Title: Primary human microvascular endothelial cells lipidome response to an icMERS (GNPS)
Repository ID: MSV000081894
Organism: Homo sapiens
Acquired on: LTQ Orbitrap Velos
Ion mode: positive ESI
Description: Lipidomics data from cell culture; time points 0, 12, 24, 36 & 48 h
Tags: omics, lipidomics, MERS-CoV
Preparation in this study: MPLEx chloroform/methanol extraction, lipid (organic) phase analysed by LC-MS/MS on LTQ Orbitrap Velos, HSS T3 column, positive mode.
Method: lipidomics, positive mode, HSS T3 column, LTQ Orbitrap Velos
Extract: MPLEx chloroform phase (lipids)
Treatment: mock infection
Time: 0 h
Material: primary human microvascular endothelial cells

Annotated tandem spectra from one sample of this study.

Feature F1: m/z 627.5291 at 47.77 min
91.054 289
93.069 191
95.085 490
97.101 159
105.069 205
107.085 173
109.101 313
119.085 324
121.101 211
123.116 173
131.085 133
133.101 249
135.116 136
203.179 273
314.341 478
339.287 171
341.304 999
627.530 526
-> C41H71O4+; most likely C41H72O5 as [M+H-H2O]+. No structure assigned. Likely class: Glycerolipids. Estimated probability 0.94.
Fragment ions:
- m/z 627.530 C41H71O4+ precursor
- m/z 341.304 C21H41O3+
- m/z 339.287 C21H39O3+
- m/z 203.179 C15H23+
- m/z 135.116 C10H15+
- m/z 133.101 C10H13+
- m/z 131.085 C10H11+
- m/z 123.116 C9H15+
- m/z 121.101 C9H13+
- m/z 119.085 C9H11+
- m/z 109.101 C8H13+
- m/z 107.085 C8H11+
- m/z 105.069 C8H9+
- m/z 97.101 C7H13+
- m/z 95.085 C7H11+
- m/z 93.069 C7H9+
- m/z 91.054 C7H7+

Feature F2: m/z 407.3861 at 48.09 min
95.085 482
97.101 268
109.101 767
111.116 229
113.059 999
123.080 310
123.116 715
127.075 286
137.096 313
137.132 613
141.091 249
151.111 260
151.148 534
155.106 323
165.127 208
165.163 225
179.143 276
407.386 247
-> Ion formula C27H51O2+; adduct and structure open. Estimated probability 0.94.
Fragment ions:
- m/z 407.386 C27H51O2+ precursor
- m/z 179.143 C12H19O+
- m/z 165.163 C12H21+
- m/z 165.127 C11H17O+
- m/z 155.106 C9H15O2+
- m/z 151.148 C11H19+
- m/z 151.111 C10H15O+
- m/z 141.091 C8H13O2+
- m/z 137.132 C10H17+
- m/z 137.096 C9H13O+
- m/z 127.075 C7H11O2+
- m/z 123.116 C9H15+
- m/z 123.080 C8H11O+
- m/z 113.059 C6H9O2+
- m/z 111.116 C8H15+
- m/z 109.101 C8H13+
- m/z 97.101 C7H13+
- m/z 95.085 C7H11+

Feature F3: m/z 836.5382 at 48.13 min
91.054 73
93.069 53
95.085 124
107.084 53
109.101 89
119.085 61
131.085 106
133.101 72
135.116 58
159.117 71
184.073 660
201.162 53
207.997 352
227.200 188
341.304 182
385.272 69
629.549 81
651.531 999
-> Lipid: PS 40:6 (C46H78NO10P, [M+H]+).
Fragment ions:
- m/z 629.549 C41H73O4+
- m/z 385.272 C25H37O3+
- m/z 341.304 C21H41O3+
- m/z 227.200 C14H27O2+
- m/z 201.162 C15H21+
- m/z 159.117 C12H15+
- m/z 135.116 C10H15+
- m/z 133.101 C10H13+
- m/z 131.085 C10H11+
- m/z 119.085 C9H11+
- m/z 109.101 C8H13+
- m/z 107.084 C8H11+
- m/z 95.085 C7H11+
- m/z 93.069 C7H9+
- m/z 91.054 C7H7+

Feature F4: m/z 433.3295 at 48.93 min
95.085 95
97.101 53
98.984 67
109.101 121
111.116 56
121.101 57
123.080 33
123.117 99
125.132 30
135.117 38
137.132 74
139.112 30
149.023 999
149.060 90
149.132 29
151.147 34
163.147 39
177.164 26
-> Ion formula C27H45O4+; adduct and structure open. Likely class: Benzene and substituted derivatives. Estimated probability 0.95.
Fragment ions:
- m/z 149.060 C9H9O2+
- m/z 149.023 C8H5O3+
- m/z 137.132 C10H17+
- m/z 123.117 C9H15+
- m/z 121.101 C9H13+
- m/z 111.116 C8H15+
- m/z 109.101 C8H13+
- m/z 97.101 C7H13+
- m/z 95.085 C7H11+

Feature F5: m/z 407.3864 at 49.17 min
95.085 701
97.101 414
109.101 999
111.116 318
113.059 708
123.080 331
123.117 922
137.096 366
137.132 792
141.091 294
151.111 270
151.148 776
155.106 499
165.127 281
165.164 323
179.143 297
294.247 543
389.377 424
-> Ion formula C27H51O2+; adduct and structure open. Estimated probability 0.94.
Fragment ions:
- m/z 389.377 C27H49O+ (H2O lost)
- m/z 179.143 C12H19O+
- m/z 165.164 C12H21+
- m/z 165.127 C11H17O+
- m/z 155.106 C9H15O2+
- m/z 151.148 C11H19+
- m/z 151.111 C10H15O+
- m/z 141.091 C8H13O2+
- m/z 137.132 C10H17+
- m/z 137.096 C9H13O+
- m/z 123.117 C9H15+
- m/z 123.080 C8H11O+
- m/z 113.059 C6H9O2+
- m/z 111.116 C8H15+
- m/z 109.101 C8H13+
- m/z 97.101 C7H13+
- m/z 95.085 C7H11+

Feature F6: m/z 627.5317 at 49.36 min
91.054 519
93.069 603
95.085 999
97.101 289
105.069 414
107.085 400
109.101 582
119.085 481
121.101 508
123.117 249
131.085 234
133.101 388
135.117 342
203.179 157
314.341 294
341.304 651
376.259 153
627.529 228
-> C41H71O4+; most likely C41H72O5 as [M+H-H2O]+. No structure assigned. Likely class: Glycerolipids. Estimated probability 0.93.
Fragment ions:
- m/z 627.529 C41H71O4+ precursor
- m/z 376.259 C23H36O4+•
- m/z 341.304 C21H41O3+
- m/z 203.179 C15H23+
- m/z 135.117 C10H15+
- m/z 133.101 C10H13+
- m/z 131.085 C10H11+
- m/z 123.117 C9H15+
- m/z 121.101 C9H13+
- m/z 119.085 C9H11+
- m/z 109.101 C8H13+
- m/z 107.085 C8H11+
- m/z 105.069 C8H9+
- m/z 97.101 C7H13+
- m/z 95.085 C7H11+
- m/z 93.069 C7H9+
- m/z 91.054 C7H7+

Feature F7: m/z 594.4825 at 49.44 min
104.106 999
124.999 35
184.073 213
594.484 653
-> Ion formula C32H69NO6P+; adduct and structure open. Likely class: Glycerophospholipids. Estimated probability 1.00.
Fragment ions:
- m/z 594.484 C32H69NO6P+ precursor
- m/z 184.073 C5H15NO4P+
- m/z 104.106 C5H14NO+

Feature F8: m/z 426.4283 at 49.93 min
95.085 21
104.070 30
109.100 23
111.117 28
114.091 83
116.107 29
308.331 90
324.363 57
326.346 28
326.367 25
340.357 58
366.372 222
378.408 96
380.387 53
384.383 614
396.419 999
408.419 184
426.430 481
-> C27H56NO2+; most likely C27H55NO2 as [M+H]+. No structure assigned. Estimated probability 0.75.
Fragment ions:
- m/z 426.430 C27H56NO2+ precursor
- m/z 408.419 C27H54NO+ (H2O lost)
- m/z 396.419 C26H54NO+ (CH2O lost)
- m/z 384.383 C24H50NO2+ (C3H6 lost)
- m/z 380.387 C25H50NO+ (C2H6O lost)
- m/z 378.408 C26H52N+ (CH4O2 lost)
- m/z 366.372 C24H48NO+ (C3H8O lost)
- m/z 340.357 C22H46NO+ (C5H10O lost)
- m/z 308.331 C21H42N+
- m/z 114.091 C6H12NO+
Chance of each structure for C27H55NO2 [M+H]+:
- 2-(docosylamino)-3-methylbutanoic acid, CCCCCCCCCCCCCCCCCCCCCCNC(C(=O)O)C(C)C (0.06)
- none of these (0.94)

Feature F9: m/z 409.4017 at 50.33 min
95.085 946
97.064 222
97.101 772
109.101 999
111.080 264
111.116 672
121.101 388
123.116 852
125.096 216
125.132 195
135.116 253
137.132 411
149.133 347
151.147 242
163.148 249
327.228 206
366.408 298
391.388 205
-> C27H53O2+; most likely C27H52O2 as [M+H]+. No structure assigned. Estimated probability 0.91.
Fragment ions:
- m/z 163.148 C12H19+
- m/z 151.147 C11H19+
- m/z 149.133 C11H17+
- m/z 137.132 C10H17+
- m/z 135.116 C10H15+
- m/z 125.132 C9H17+
- m/z 125.096 C8H13O+
- m/z 123.116 C9H15+
- m/z 121.101 C9H13+
- m/z 111.116 C8H15+
- m/z 111.080 C7H11O+
- m/z 109.101 C8H13+
- m/z 97.101 C7H13+
- m/z 97.064 C6H9O+
- m/z 95.085 C7H11+

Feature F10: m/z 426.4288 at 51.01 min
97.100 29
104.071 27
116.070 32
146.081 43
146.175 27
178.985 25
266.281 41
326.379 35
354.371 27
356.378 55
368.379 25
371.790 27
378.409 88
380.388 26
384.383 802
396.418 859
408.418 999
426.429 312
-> C27H56NO2+; most likely C27H55NO2 as [M+H]+. No structure assigned. Estimated probability 0.75.
Fragment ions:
- m/z 426.429 C27H56NO2+ precursor
- m/z 408.418 C27H54NO+ (H2O lost)
- m/z 396.418 C26H54NO+ (CH2O lost)
- m/z 384.383 C24H50NO2+ (C3H6 lost)
- m/z 378.409 C26H52N+ (CH4O2 lost)

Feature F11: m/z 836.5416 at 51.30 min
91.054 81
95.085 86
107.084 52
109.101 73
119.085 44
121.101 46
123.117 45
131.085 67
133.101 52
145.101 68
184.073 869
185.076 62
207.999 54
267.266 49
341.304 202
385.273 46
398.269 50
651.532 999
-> Level 3: PS 40:6 | C46H78NO10P | [M+H]+.
Fragment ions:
- m/z 398.269 C25H36NO3+
- m/z 385.273 C25H37O3+
- m/z 341.304 C21H41O3+
- m/z 145.101 C11H13+
- m/z 133.101 C10H13+
- m/z 131.085 C10H11+
- m/z 123.117 C9H15+
- m/z 121.101 C9H13+
- m/z 119.085 C9H11+
- m/z 109.101 C8H13+
- m/z 107.084 C8H11+
- m/z 95.085 C7H11+
- m/z 91.054 C7H7+

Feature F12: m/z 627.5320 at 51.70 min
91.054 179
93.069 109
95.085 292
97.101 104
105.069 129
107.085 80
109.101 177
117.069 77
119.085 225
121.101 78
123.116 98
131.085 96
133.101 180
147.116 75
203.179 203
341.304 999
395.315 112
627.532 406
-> C41H71O4+; most likely C41H72O5 as [M+H-H2O]+. No structure assigned. Likely class: Glycerolipids. Estimated probability 0.95.
Fragment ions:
- m/z 627.532 C41H71O4+ precursor
- m/z 395.315 C24H43O4+
- m/z 341.304 C21H41O3+
- m/z 203.179 C15H23+
- m/z 147.116 C11H15+
- m/z 133.101 C10H13+
- m/z 131.085 C10H11+
- m/z 123.116 C9H15+
- m/z 121.101 C9H13+
- m/z 119.085 C9H11+
- m/z 117.069 C9H9+
- m/z 109.101 C8H13+
- m/z 107.085 C8H11+
- m/z 105.069 C8H9+
- m/z 97.101 C7H13+
- m/z 95.085 C7H11+
- m/z 93.069 C7H9+
- m/z 91.054 C7H7+

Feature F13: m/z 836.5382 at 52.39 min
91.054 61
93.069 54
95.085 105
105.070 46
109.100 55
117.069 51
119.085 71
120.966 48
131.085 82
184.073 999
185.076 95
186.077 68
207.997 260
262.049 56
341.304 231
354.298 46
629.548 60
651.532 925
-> Fragments are those of a phosphatidylserine. Mass fits PS 40:6, C46H78NO10P, as [M+H]+. Only the total of carbons and double bonds is known.
Fragment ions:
- m/z 629.548 C41H73O4+
- m/z 354.298 C21H40NO3+
- m/z 341.304 C21H41O3+
- m/z 131.085 C10H11+
- m/z 119.085 C9H11+
- m/z 117.069 C9H9+
- m/z 109.100 C8H13+
- m/z 105.070 C8H9+
- m/z 95.085 C7H11+
- m/z 93.069 C7H9+
- m/z 91.054 C7H7+

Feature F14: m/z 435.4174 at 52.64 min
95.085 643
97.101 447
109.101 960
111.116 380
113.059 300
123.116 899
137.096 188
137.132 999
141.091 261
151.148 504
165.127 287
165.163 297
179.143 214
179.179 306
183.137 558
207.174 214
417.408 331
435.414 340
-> Ion formula C29H55O2+; adduct and structure open. Estimated probability 0.93.
Fragment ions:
- m/z 435.414 C29H55O2+ precursor
- m/z 417.408 C29H53O+ (H2O lost)
- m/z 207.174 C14H23O+
- m/z 183.137 C11H19O2+
- m/z 179.179 C13H23+
- m/z 179.143 C12H19O+
- m/z 165.163 C12H21+
- m/z 165.127 C11H17O+
- m/z 151.148 C11H19+
- m/z 141.091 C8H13O2+
- m/z 137.132 C10H17+
- m/z 137.096 C9H13O+
- m/z 123.116 C9H15+
- m/z 113.059 C6H9O2+
- m/z 111.116 C8H15+
- m/z 109.101 C8H13+
- m/z 97.101 C7H13+
- m/z 95.085 C7H11+

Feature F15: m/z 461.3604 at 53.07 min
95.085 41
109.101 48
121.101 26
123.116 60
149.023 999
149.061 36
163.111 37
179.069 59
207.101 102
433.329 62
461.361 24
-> Ion formula C29H49O4+; adduct and structure open. Likely class: Benzene and substituted derivatives. Estimated probability 0.96.
Fragment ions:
- m/z 461.361 C29H49O4+ precursor
- m/z 433.329 C27H45O4+ (C2H4 lost)
- m/z 207.101 C12H15O3+
- m/z 179.069 C10H11O3+
- m/z 149.023 C8H5O3+
- m/z 123.116 C9H15+
- m/z 109.101 C8H13+
- m/z 95.085 C7H11+

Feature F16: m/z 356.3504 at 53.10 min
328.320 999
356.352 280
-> Ion formula C22H46NO2+; adduct and structure open. Estimated probability 0.99.
Fragment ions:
- m/z 356.352 C22H46NO2+ precursor
- m/z 328.320 C20H42NO2+ (C2H4 lost)

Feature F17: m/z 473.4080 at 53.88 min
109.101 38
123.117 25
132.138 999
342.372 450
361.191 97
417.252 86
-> Ion C30H53N2O2+; neutral C30H52N2O2, RDBE 6; structure open.
Fragment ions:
- m/z 342.372 C22H48NO+
- m/z 132.138 C7H18NO+

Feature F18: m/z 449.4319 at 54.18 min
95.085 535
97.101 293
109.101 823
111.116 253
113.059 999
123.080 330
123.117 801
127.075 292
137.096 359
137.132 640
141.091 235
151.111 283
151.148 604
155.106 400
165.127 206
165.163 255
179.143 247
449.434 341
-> Formula only (level 4): ion C30H57O2+; adduct uncertain.
Fragment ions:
- m/z 449.434 C30H57O2+ precursor
- m/z 179.143 C12H19O+
- m/z 165.163 C12H21+
- m/z 165.127 C11H17O+
- m/z 155.106 C9H15O2+
- m/z 151.148 C11H19+
- m/z 151.111 C10H15O+
- m/z 141.091 C8H13O2+
- m/z 137.132 C10H17+
- m/z 137.096 C9H13O+
- m/z 127.075 C7H11O2+
- m/z 123.117 C9H15+
- m/z 123.080 C8H11O+
- m/z 113.059 C6H9O2+
- m/z 111.116 C8H15+
- m/z 109.101 C8H13+
- m/z 97.101 C7H13+
- m/z 95.085 C7H11+

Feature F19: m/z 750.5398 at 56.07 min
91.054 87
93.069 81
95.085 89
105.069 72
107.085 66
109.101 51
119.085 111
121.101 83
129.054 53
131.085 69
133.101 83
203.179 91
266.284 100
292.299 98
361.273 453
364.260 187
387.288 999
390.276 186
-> Ion formula C43H77NO7P+; adduct and structure open. Likely class: Glycerophospholipids. Estimated probability 1.00.
Fragment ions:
- m/z 390.276 C20H41NO4P+
- m/z 387.288 C25H39O3+
- m/z 364.260 C18H39NO4P+
- m/z 361.273 C23H37O3+
- m/z 292.299 C20H38N+
- m/z 266.284 C18H36N+
- m/z 203.179 C15H23+
- m/z 133.101 C10H13+
- m/z 131.085 C10H11+
- m/z 129.054 C6H9O3+
- m/z 121.101 C9H13+
- m/z 119.085 C9H11+
- m/z 109.101 C8H13+
- m/z 107.085 C8H11+
- m/z 105.069 C8H9+
- m/z 95.085 C7H11+
- m/z 93.069 C7H9+
- m/z 91.054 C7H7+

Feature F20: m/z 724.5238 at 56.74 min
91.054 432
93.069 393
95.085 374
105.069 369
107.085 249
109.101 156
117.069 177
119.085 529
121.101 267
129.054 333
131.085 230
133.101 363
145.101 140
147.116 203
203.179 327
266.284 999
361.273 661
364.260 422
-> Ion formula C41H75NO7P+; adduct and structure open. Likely class: Glycerophospholipids. Estimated probability 1.00.
Fragment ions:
- m/z 364.260 C18H39NO4P+
- m/z 361.273 C23H37O3+
- m/z 266.284 C18H36N+
- m/z 203.179 C15H23+
- m/z 147.116 C11H15+
- m/z 145.101 C11H13+
- m/z 133.101 C10H13+
- m/z 131.085 C10H11+
- m/z 129.054 C6H9O3+
- m/z 121.101 C9H13+
- m/z 119.085 C9H11+
- m/z 117.069 C9H9+
- m/z 109.101 C8H13+
- m/z 107.085 C8H11+
- m/z 105.069 C8H9+
- m/z 95.085 C7H11+
- m/z 93.069 C7H9+
- m/z 91.054 C7H7+

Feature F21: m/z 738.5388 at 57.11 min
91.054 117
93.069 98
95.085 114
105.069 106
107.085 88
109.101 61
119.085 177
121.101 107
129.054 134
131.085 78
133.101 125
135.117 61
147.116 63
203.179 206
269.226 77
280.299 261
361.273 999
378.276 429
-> Ion formula C42H77NO7P+; adduct and structure open. Likely class: Glycerophospholipids. Estimated probability 1.00.
Fragment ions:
- m/z 378.276 C19H41NO4P+
- m/z 361.273 C23H37O3+
- m/z 280.299 C19H38N+
- m/z 269.226 C20H29+
- m/z 203.179 C15H23+
- m/z 147.116 C11H15+
- m/z 135.117 C10H15+
- m/z 133.101 C10H13+
- m/z 131.085 C10H11+
- m/z 129.054 C6H9O3+
- m/z 121.101 C9H13+
- m/z 119.085 C9H11+
- m/z 109.101 C8H13+
- m/z 107.085 C8H11+
- m/z 105.069 C8H9+
- m/z 95.085 C7H11+
- m/z 93.069 C7H9+
- m/z 91.054 C7H7+

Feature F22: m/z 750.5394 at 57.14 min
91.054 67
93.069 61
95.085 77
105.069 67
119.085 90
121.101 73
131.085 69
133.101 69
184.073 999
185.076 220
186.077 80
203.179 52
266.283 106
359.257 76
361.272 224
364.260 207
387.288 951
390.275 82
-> Ion formula C43H77NO7P+; adduct and structure open. Likely class: Glycerophospholipids. Estimated probability 1.00.
Fragment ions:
- m/z 390.275 C20H41NO4P+
- m/z 387.288 C25H39O3+
- m/z 364.260 C18H39NO4P+
- m/z 361.272 C23H37O3+
- m/z 359.257 C23H35O3+
- m/z 266.283 C18H36N+
- m/z 203.179 C15H23+
- m/z 184.073 C5H15NO4P+
- m/z 133.101 C10H13+
- m/z 131.085 C10H11+
- m/z 121.101 C9H13+
- m/z 119.085 C9H11+
- m/z 105.069 C8H9+
- m/z 95.085 C7H11+
- m/z 93.069 C7H9+
- m/z 91.054 C7H7+

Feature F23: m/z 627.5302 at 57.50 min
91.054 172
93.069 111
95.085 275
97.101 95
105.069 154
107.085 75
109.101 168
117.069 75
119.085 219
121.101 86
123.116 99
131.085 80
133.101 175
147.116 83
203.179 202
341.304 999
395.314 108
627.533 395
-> C41H71O4+; most likely C41H72O5 as [M+H-H2O]+. No structure assigned. Likely class: Glycerolipids. Estimated probability 0.95.
Fragment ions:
- m/z 627.533 C41H71O4+ precursor
- m/z 395.314 C24H43O4+
- m/z 341.304 C21H41O3+
- m/z 203.179 C15H23+
- m/z 147.116 C11H15+
- m/z 133.101 C10H13+
- m/z 131.085 C10H11+
- m/z 123.116 C9H15+
- m/z 121.101 C9H13+
- m/z 119.085 C9H11+
- m/z 117.069 C9H9+
- m/z 109.101 C8H13+
- m/z 107.085 C8H11+
- m/z 105.069 C8H9+
- m/z 97.101 C7H13+
- m/z 95.085 C7H11+
- m/z 93.069 C7H9+
- m/z 91.054 C7H7+

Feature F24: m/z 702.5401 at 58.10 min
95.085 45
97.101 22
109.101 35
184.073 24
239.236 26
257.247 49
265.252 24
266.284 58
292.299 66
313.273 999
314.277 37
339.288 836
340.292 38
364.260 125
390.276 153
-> Ion formula C39H77NO7P+; adduct and structure open. Likely class: Glycerophospholipids. Estimated probability 0.99.
Fragment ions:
- m/z 390.276 C20H41NO4P+
- m/z 364.260 C18H39NO4P+
- m/z 339.288 C21H39O3+
- m/z 313.273 C19H37O3+
- m/z 292.299 C20H38N+
- m/z 266.284 C18H36N+
- m/z 257.247 C16H33O2+
- m/z 95.085 C7H11+

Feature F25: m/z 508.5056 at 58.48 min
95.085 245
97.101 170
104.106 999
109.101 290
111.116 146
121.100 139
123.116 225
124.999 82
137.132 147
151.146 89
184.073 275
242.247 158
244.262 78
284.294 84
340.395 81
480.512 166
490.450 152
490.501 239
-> Ion formula C33H66NO2+; adduct and structure open. Estimated probability 0.95.
Fragment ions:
- m/z 480.512 C32H66NO+ (CO lost)
- m/z 284.294 C18H38NO+
- m/z 244.262 C15H34NO+
- m/z 242.247 C15H32NO+
- m/z 137.132 C10H17+
- m/z 123.116 C9H15+
- m/z 121.100 C9H13+
- m/z 111.116 C8H15+
- m/z 109.101 C8H13+
- m/z 104.106 C5H14NO+
- m/z 97.101 C7H13+
- m/z 95.085 C7H11+

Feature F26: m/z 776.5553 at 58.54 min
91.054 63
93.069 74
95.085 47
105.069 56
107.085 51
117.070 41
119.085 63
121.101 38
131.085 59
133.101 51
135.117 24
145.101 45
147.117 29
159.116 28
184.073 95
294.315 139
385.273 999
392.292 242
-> Ion formula C45H79NO7P+; adduct and structure open. Likely class: Glycerophospholipids. Estimated probability 1.00.
Fragment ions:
- m/z 385.273 C25H37O3+
- m/z 294.315 C20H40N+
- m/z 184.073 C5H15NO4P+
- m/z 145.101 C11H13+
- m/z 133.101 C10H13+
- m/z 131.085 C10H11+
- m/z 119.085 C9H11+
- m/z 117.070 C9H9+
- m/z 107.085 C8H11+
- m/z 105.069 C8H9+
- m/z 95.085 C7H11+
- m/z 93.069 C7H9+
- m/z 91.054 C7H7+

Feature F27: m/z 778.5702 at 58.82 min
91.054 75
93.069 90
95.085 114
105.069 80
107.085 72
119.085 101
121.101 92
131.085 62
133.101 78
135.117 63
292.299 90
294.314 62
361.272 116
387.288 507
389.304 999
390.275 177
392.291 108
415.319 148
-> Ion formula C45H81NO7P+; adduct and structure open. Likely class: Glycerophospholipids. Estimated probability 1.00.
Fragment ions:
- m/z 415.319 C27H43O3+
- m/z 392.291 C20H43NO4P+
- m/z 390.275 C20H41NO4P+
- m/z 389.304 C25H41O3+
- m/z 387.288 C25H39O3+
- m/z 361.272 C23H37O3+
- m/z 294.314 C20H40N+
- m/z 292.299 C20H38N+
- m/z 135.117 C10H15+
- m/z 133.101 C10H13+
- m/z 131.085 C10H11+
- m/z 121.101 C9H13+
- m/z 119.085 C9H11+
- m/z 107.085 C8H11+
- m/z 105.069 C8H9+
- m/z 95.085 C7H11+
- m/z 93.069 C7H9+
- m/z 91.054 C7H7+

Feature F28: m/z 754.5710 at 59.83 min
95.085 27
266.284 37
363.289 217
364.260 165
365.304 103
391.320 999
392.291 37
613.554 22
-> Ion formula C43H81NO7P+; adduct and structure open. Likely class: Glycerophospholipids. Estimated probability 1.00.
Fragment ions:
- m/z 391.320 C25H43O3+
- m/z 365.304 C23H41O3+
- m/z 364.260 C18H39NO4P+
- m/z 363.289 C23H39O3+

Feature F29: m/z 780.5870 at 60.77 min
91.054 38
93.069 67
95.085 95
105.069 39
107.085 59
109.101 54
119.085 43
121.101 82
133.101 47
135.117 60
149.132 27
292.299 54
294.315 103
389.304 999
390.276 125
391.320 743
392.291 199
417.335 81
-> Ion formula C45H83NO7P+; adduct and structure open. Likely class: Glycerophospholipids. Estimated probability 1.00.
Fragment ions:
- m/z 417.335 C27H45O3+
- m/z 392.291 C20H43NO4P+
- m/z 391.320 C25H43O3+
- m/z 389.304 C25H41O3+
- m/z 294.315 C20H40N+
- m/z 292.299 C20H38N+
- m/z 135.117 C10H15+
- m/z 133.101 C10H13+
- m/z 121.101 C9H13+
- m/z 119.085 C9H11+
- m/z 109.101 C8H13+
- m/z 107.085 C8H11+
- m/z 95.085 C7H11+
- m/z 93.069 C7H9+
